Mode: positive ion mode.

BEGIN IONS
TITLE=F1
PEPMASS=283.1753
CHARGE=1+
89.0601 100 C4H9O2+
130.1531 4
130.8433 5
133.0861 41 C6H13O3+
177.1127 6 C8H17O4+
206.9127 34
239.8079 5
283.1736 10 C12H27O7+ precursor
END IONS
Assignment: Hexaethylene glycol, OCCOCCOCCOCCOCCOCCO or a close isomer (C12H26O7, [M+H]+). Likely class: Organooxygen compounds. RT 3 s.
Chance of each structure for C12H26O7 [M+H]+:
Hexaethylene glycol, OCCOCCOCCOCCOCCOCCO 0.46
none of these 0.54

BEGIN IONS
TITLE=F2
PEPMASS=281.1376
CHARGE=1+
57.0342 11 C3H5O+
61.0291 10 C2H5O2+
69.0341 38 C4H5O+
83.0497 14 C5H7O+
85.0290 14 C4H5O2+
107.0858 58 C8H11+
111.0443 10 C6H7O2+
119.0857 8 C9H11+
129.0547 11 C6H9O3+
135.0804 100 C9H11O+
END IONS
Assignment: The ion is C15H21O5+. RT 41 s.
Chance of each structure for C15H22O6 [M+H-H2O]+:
Cc1ccc(C2OC(CO)C(O)C(C(O)CO)O2)cc1C 0.27
Cc1ccc(C2OCC(O)C(C(O)C(O)CO)O2)cc1C 0.09
Cc1ccc(C2OCC(O)C(C(O)C(O)CO)O2)c(C)c1 0.07
none of these 0.57

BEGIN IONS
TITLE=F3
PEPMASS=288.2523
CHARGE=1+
57.0705 3
70.0658 18 C4H8N+
85.0291 5
88.0762 100 C4H10NO+
106.0866 36 C4H12NO2+
227.2002 48 C14H27O2+
288.2529 56 C16H34NO3+ precursor
END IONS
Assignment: Level 2: Lauryl diethanolamide | C16H33NO3 | [M+H]+ | C(O)CN(CCO)C(=O)CCCCCCCCCCC Chain isomers are possible. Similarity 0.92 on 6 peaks. RT 50 s.

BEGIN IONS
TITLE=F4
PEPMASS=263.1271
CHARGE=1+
69.0341 31 C4H5O+
83.0496 25 C5H7O+
85.0288 17 C4H5O2+
95.0495 28 C6H7O+
107.0858 11 C8H11+
113.0600 14 C6H9O2+
119.0856 11 C9H11+
133.0648 100 C9H9O+
135.0805 10 C9H11O+
263.1273 39 C15H19O4+ precursor
END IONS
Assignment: The ion is C15H19O4+. RT 60 s.

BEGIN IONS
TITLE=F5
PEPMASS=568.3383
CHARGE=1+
60.0815 9 C3H10N+
86.0969 34 C5H12N+
104.1073 100 C5H14NO+
124.9999 15 C2H6O4P+
184.0732 100 C5H15NO4P+
509.2539 4
550.3268 6
568.3390 48 C30H51NO7P+ precursor
END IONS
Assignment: Level 3: LPC 22:6 | C30H50NO7P | [M+H]+. RT 71 s.

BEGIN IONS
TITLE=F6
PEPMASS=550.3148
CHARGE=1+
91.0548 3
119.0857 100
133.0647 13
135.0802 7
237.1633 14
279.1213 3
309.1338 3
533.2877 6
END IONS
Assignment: No annotation. RT 71 s.

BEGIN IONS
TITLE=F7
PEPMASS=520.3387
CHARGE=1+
60.0815 9 C3H10N+
86.0969 32 C5H12N+
104.1073 80 C5H14NO+
124.9999 14 C2H6O4P+
184.0731 100 C5H15NO4P+
502.3282 6
520.3395 44 C26H51NO7P+ precursor
END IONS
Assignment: Level 3: LPC 18:2 | C26H50NO7P | [M+H]+. The chain is known only by its carbons and double bonds. RT 74 s.

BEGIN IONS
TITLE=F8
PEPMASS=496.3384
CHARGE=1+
60.0815 5 C3H10N+
86.0969 21 C5H12N+
104.1073 57 C5H14NO+
124.9999 8 C2H6O4P+
184.0731 100 C5H15NO4P+
478.3279 8
496.3393 54 C24H51NO7P+ precursor
END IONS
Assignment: Lipid: LPC 16:0 (C24H50NO7P, [M+H]+). RT 93 s.

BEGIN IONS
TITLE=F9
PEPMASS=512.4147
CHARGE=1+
57.0706 17 C4H9+
71.0860 21 C5H11+
85.1017 13 C6H13+
89.0601 100 C4H9O2+
104.1072 7
133.0857 48 C6H13O3+
177.1121 16 C8H17O4+
327.2008 47
495.3881 47
512.4177 8 C26H58NO8+ precursor
END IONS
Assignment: C26H58NO8+; most likely C26H54O8 as [M+NH4]+. No structure assigned. RT 93 s.
Chance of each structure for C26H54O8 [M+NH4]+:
Dodecylheptaglycol, CCCCCCCCCCCCOCCOCCOCCOCCOCCOCCOCCO 0.30
CCCCCCCCCCC(C)OCCOCCOCCOCCOCCOCCOCCO (in silico) 0.05
none of these 0.65

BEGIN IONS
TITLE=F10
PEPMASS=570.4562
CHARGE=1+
87.0445 5 C4H7O2+
89.0602 100 C4H9O2+
133.0859 59 C6H13O3+
177.1121 17 C8H17O4+
283.1748 3
327.2010 4
371.2272 82 C16H35O9+
570.4572 19 C29H64NO9+ precursor
END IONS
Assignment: C29H64NO9+; most likely C29H60O9 as [M+NH4]+. No structure assigned. Likely class: Organooxygen compounds. RT 93 s.
Chance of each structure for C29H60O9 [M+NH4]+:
CCCCCCCCCCCC(C)OCCOCCOCCOCCOCCOCCOCCOCCO 0.26
CCCCCCCCCCCCCOCCOCCOCCOCCOCCOCCOCCOCCO 0.14
CCCCCCCCCCC(CC)OCCOCCOCCOCCOCCOCCOCCOCCO (in silico) 0.04
CCCCCCC(CCCCCC)OCCOCCOCCOCCOCCOCCOCCOCCO (in silico) 0.03
none of these 0.53

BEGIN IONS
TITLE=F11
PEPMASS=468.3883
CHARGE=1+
57.0705 22 C4H9+
71.0861 18 C5H11+
85.1016 15 C6H13+
86.0966 12
89.0602 100
104.1073 50
133.0858 52
177.1114 16
283.1749 45 C12H27O7+
451.3625 77 C24H51O7+
END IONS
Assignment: The ion is C24H54NO7+. Likely class: Organooxygen compounds. RT 95 s.

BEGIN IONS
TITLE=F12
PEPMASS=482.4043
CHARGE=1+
89.0602 92
133.0859 46
177.1120 14
283.1748 100 C12H27O7+
465.3799 5 C25H53O7+
482.4047 7 C25H56NO7+ precursor
END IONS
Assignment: C25H56NO7+; most likely C25H52O7 as [M+NH4]+. No structure assigned. Likely class: Organooxygen compounds. RT 99 s.
Chance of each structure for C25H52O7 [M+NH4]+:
CCCCCCCCCCCCCOCCOCCOCCOCCOCCOCCO 0.28
CCCCCCCCCCCC(C)OCCOCCOCCOCCOCCOCCO (in silico) 0.06
none of these 0.66

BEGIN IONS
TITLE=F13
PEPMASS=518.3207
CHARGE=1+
86.0969 18 C5H12N+
104.1073 100 C5H14NO+
146.9816 17 C2H5NaO4P+
313.2734 11 C19H37O3+
459.2477 49 C21H41NaO7P+
518.3213 55 C24H50NNaO7P+ precursor
END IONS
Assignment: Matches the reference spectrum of LPC 16:0: C24H50NO7P, ion [M+Na]+. The spectrum gives chain length, not branching or attachment site. RT 101 s.

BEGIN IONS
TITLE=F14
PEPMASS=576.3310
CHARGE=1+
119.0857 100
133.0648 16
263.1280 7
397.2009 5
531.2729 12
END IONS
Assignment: Unknown. RT 104 s.

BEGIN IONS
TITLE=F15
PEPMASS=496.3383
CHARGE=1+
60.0815 8 C3H10N+
86.0969 31 C5H12N+
104.1073 95 C5H14NO+
124.9996 12 C2H6O4P+
184.0732 100 C5H15NO4P+
478.3288 7 C24H49NO6P+
496.3394 63 C24H51NO7P+ precursor
END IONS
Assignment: Lipid: LPC 16:0 (C24H50NO7P, [M+H]+). RT 106 s.

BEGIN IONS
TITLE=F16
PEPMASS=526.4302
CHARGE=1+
57.0707 16 C4H9+
71.0861 17 C5H11+
85.1015 12 C6H13+
89.0602 100
133.0859 56
177.1118 16
271.2624 7
327.2006 49
509.4044 45 C27H57O8+
526.4333 25 C27H60NO8+ precursor
END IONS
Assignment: C27H60NO8+; most likely C27H56O8 as [M+NH4]+. No structure assigned. Likely class: Organooxygen compounds. RT 109 s.
Chance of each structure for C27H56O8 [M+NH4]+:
CCCCCCCCCCCCCOCCOCCOCCOCCOCCOCCOCCO 0.19
CCCCCCCCCCCC(C)OCCOCCOCCOCCOCCOCCOCCO (in silico) 0.10
none of these 0.71

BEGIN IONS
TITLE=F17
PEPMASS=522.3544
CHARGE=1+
60.0815 8 C3H10N+
86.0969 27 C5H12N+
104.1073 83 C5H14NO+
124.9997 10 C2H6O4P+
184.0731 100 C5H15NO4P+
504.3454 8 C26H51NO6P+
522.3545 52 C26H53NO7P+ precursor
END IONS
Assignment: Level 3: LPC 18:1 | C26H52NO7P | [M+H]+. RT 115 s.

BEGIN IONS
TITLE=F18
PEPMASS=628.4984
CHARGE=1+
57.0708 4
71.0861 5 C5H11+
87.0446 3
89.0602 100 C4H9O2+
133.0860 56 C6H13O3+
177.1122 20 C8H17O4+
206.9945 17
415.2534 49 C18H39O10+
611.4706 4
628.4978 19 C32H70NO10+ precursor
END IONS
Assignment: C32H70NO10+; most likely C32H66O10 as [M+NH4]+. No structure assigned. RT 122 s.
Chance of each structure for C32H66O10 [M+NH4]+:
CCCCCCCCCCCCCCOCCOCCOCCOCCOCCOCCOCCOCCOCCO 0.50
none of these 0.50

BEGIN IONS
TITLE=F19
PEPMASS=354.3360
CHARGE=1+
69.0705 78 C5H9+
81.0705 52 C6H9+
83.0861 69 C6H11+
95.0860 47 C7H11+
97.1016 75 C7H13+
109.1014 29 C8H13+
111.1171 31 C8H15+
319.2988 51
336.3262 28
354.3370 100 C22H44NO2+ precursor
END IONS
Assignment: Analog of FA 22:1 amide; mass difference +15.9949, +O. Formula C22H43NO2, [M+H]+. Likely change: an extra oxygen (hydroxylated or oxidized form). The formula is firmer than the structure. RT 129 s.

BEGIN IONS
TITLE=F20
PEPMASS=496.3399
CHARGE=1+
86.0969 31 C5H12N+
89.0602 27
104.1073 90 C5H14NO+
125.0000 13 C2H6O4P+
133.0858 13
184.0732 100 C5H15NO4P+
283.1747 20
478.3296 10 C24H49NO6P+
479.3953 10
496.3378 53 C24H51NO7P+ precursor
END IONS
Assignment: Lipid: LPC 16:0 (C24H50NO7P, [M+H]+). The spectrum gives chain length, not branching or attachment site. RT 133 s.

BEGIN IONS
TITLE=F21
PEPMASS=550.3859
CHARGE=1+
60.0816 4
86.0969 20 C5H12N+
104.1072 11 C5H14NO+
125.0002 9 C2H6O4P+
184.0732 100 C5H15NO4P+
550.3868 17 C28H57NO7P+ precursor
END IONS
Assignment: [M+H]+ of LPC 20:1, C28H56NO7P (rule-based lipid annotation). RT 136 s.

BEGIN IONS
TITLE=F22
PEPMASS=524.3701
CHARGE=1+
60.0815 7 C3H10N+
86.0969 24 C5H12N+
104.1073 69 C5H14NO+
124.9999 11 C2H6O4P+
184.0732 100 C5H15NO4P+
506.3578 5
524.3706 40 C26H55NO7P+ precursor
END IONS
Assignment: Level 3: LPC 18:0 | C26H54NO7P | [M+H]+. The spectrum gives chain length, not branching or attachment site. RT 138 s.

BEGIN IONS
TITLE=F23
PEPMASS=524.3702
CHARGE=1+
60.0814 8 C3H10N+
86.0969 29 C5H12N+
104.1073 91 C5H14NO+
124.9997 11 C2H6O4P+
184.0731 100 C5H15NO4P+
506.3563 7
524.3703 49 C26H55NO7P+ precursor
END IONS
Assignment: [M+H]+ of LPC 18:0, C26H54NO7P (rule-based lipid annotation). RT 153 s.

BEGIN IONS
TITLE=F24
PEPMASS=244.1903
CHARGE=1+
55.0549 31 C4H7+
69.0705 42 C5H9+
81.0704 53 C6H9+
83.0860 77 C6H11+
95.0859 34 C7H11+
97.1015 72 C7H13+
107.0858 28 C8H11+
121.1012 35 C9H13+
163.1479 100 C12H19+
181.1584 83 C12H21O+
END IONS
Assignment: The ion is C13H26NO3+. RT 153 s.

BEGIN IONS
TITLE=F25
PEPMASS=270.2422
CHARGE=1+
67.0548 29 C5H7+
81.0704 42 C6H9+
83.0860 38 C6H11+
95.0859 100 C7H11+
97.1015 29 C7H13+
109.1014 68 C8H13+
175.1479 92 C13H19+
193.1585 62 C13H21O+
211.1689 31 C13H23O2+
228.1954 85 C13H26NO2+
END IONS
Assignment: The ion is C16H32NO2+. RT 154 s.

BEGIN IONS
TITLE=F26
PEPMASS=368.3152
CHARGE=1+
67.0549 32 C5H7+
81.0704 70 C6H9+
95.0859 52 C7H11+
109.1014 29 C8H13+
123.1169 31 C9H15+
175.1480 38 C13H19+
193.1585 24 C13H21O+
228.1955 50 C13H26NO2+
350.3046 55
368.3152 100 C22H42NO3+ precursor
END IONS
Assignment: The ion is C22H42NO3+. RT 157 s.

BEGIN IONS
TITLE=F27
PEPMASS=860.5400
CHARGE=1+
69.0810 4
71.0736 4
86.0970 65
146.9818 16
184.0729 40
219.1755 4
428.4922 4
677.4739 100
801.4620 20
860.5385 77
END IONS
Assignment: Unassigned. RT 162 s.

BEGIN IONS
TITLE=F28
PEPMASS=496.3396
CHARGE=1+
60.0815 3
73.0291 4 C3H5O2+
86.0969 23 C5H12N+
89.0600 10
104.1072 72 C5H14NO+
125.0001 13 C2H6O4P+
184.0730 100 C5H15NO4P+
283.1737 4
478.3285 4
496.3408 55 C24H51NO7P+ precursor
END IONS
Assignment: Fragments are those of a lysophosphatidylcholine. Mass fits LPC 16:0, C24H50NO7P, as [M+H]+. The spectrum gives chain length, not branching or attachment site. RT 164 s.

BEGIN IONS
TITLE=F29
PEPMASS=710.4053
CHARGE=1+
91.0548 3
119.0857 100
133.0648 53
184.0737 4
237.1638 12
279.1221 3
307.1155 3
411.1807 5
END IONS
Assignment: No confident match or formula. RT 165 s.

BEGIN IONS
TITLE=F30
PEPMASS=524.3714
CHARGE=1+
60.0813 3
86.0969 27 C5H12N+
104.1073 77 C5H14NO+
124.9999 12 C2H6O4P+
184.0731 100 C5H15NO4P+
206.9065 11
506.3586 4
524.3705 41 C26H55NO7P+ precursor
END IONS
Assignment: [M+H]+ of LPC 18:0, C26H54NO7P (rule-based lipid annotation). RT 179 s.

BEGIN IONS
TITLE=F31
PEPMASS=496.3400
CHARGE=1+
57.0706 4
60.0814 4 C3H10N+
71.0862 3
86.0967 32 C5H12N+
89.0604 13
104.1074 86 C5H14NO+
125.0003 7 C2H6O4P+
133.0854 4
184.0731 100 C5H15NO4P+
496.3391 45 C24H51NO7P+ precursor
END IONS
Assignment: lysophosphatidylcholine; LPC 16:0; C24H50NO7P; [M+H]+. The spectrum gives chain length, not branching or attachment site. RT 179 s.

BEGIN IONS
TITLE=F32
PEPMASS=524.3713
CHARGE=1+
60.0814 6 C3H10N+
86.0969 26 C5H12N+
104.1074 74 C5H14NO+
105.0049 3
124.9999 6 C2H6O4P+
184.0733 100 C5H15NO4P+
506.3607 6 C26H53NO6P+
524.3696 50 C26H55NO7P+ precursor
END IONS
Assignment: [M+H]+ of LPC 18:0, C26H54NO7P (rule-based lipid annotation). RT 191 s.

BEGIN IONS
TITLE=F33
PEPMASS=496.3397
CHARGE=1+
60.0815 5 C3H10N+
72.9155 4
86.0969 29 C5H12N+
89.0602 8
95.9296 4
104.1072 80 C5H14NO+
124.9995 5 C2H6O4P+
184.0734 100 C5H15NO4P+
496.3375 52 C24H51NO7P+ precursor
END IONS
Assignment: [M+H]+ of LPC 16:0, C24H50NO7P (rule-based lipid annotation). RT 191 s.

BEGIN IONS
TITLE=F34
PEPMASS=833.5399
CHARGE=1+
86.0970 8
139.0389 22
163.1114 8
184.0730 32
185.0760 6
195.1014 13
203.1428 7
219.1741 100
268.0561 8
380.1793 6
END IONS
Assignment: Unknown. RT 194 s.

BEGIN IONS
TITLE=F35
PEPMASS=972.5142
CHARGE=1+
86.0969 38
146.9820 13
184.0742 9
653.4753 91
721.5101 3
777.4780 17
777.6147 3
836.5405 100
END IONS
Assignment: Unassigned. RT 197 s.

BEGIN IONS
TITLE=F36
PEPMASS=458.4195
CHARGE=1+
57.0706 11 C4H9+
71.0862 9 C5H11+
95.0859 7 C7H11+
98.0969 11 C6H12N+
116.1069 6 C6H14NO+
156.1381 9 C9H18NO+
174.1487 20 C9H20NO2+
206.9508 7
325.3097 45 C21H41O2+
458.4201 100 C27H56NO4+ precursor
END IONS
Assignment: The ion is C27H56NO4+. Likely class: Fatty Acyls. RT 197 s.

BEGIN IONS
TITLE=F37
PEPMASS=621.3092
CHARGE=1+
57.0706 42 C4H9+
147.1167 19 C11H15+
223.0515 100 C11H12O3P+
271.2052 30
279.1140 46 C8H25O6P2+
335.1765 31 C12H33O6P2+
453.1219 30 C21H27O7P2+
509.1846 67 C25H35O7P2+
565.2475 47 C29H43O7P2+
621.3095 74 C33H51O7P2+ precursor
END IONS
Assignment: C33H51O7P2+; most likely C33H50O7P2 as [M+H]+. No structure assigned. RT 212 s.
Chance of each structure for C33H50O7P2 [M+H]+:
CC(C)(C)c1ccc(OP2OCC3(CO2)COP(=O)(Oc2ccc(C(C)(C)C)cc2C(C)(C)C)OC3)c(C(C)(C)C)c1 0.30
CC(C)(C)c1ccc(OP2(=O)OCC3(CO2)COP(=O)(c2ccc(C(C)(C)C)cc2C(C)(C)C)OC3)c(C(C)(C)C)c1 (in silico) 0.03
none of these 0.67

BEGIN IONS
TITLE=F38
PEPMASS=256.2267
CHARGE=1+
67.0549 41 C5H7+
69.0705 69 C5H9+
81.0704 71 C6H9+
83.0860 45 C6H11+
95.0859 100 C7H11+
97.1015 59 C7H13+
109.1014 48 C8H13+
121.1012 31 C9H13+
203.1794 47 C15H23+
221.1896 32
END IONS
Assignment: The ion is C15H30NO2+. RT 218 s.

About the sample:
Source: Homo sapiens
MS platform: Q-Exactive HF
Treatment: after mindfulness training
Time: after training
Title: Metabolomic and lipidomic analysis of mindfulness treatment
Keywords: Metabolomics, lipidomics, LC-MS, mindfulness meditation
Repository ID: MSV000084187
